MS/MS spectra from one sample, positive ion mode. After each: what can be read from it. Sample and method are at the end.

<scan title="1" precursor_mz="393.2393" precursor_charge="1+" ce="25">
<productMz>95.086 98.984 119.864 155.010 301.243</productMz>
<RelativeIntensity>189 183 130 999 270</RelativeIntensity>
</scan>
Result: Ion formula C19H38O6P+; adduct and structure open. It comes off at 22.6 min.
Peaks: 155.010: C3H8O5P+ | 98.984: H4O4P+ | 95.086: C7H11+

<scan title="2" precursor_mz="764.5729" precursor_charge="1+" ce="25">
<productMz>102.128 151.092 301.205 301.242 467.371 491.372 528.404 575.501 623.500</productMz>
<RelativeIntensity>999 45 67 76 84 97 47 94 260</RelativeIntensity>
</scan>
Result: No confident match or formula. It comes off at 22.9 min.

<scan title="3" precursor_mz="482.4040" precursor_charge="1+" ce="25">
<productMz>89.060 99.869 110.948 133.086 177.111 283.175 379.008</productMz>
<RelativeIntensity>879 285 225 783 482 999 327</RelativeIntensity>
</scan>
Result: Likely formula C25H52O7 ([M+NH4]+, ion C25H56NO7+). Class: Organooxygen compounds. It comes off at 22.5 min.
Chance of each structure for C25H52O7 [M+NH4]+: CCCCCCCCCCCCCOCCOCCOCCOCCOCCOCCO 0.28 | CCCCCCCCCCCC(C)OCCOCCOCCOCCOCCOCCO (in silico) 0.06 | other 0.66
Peaks: 283.175: C12H27O7+

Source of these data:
Instrument: Thermo Q Exactive Plus Orbitrap
Study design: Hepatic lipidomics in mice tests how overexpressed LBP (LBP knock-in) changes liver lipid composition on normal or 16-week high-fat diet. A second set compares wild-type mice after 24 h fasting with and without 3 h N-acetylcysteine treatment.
Run type: pooled QC
Method: positive mode, reversed phase C18
This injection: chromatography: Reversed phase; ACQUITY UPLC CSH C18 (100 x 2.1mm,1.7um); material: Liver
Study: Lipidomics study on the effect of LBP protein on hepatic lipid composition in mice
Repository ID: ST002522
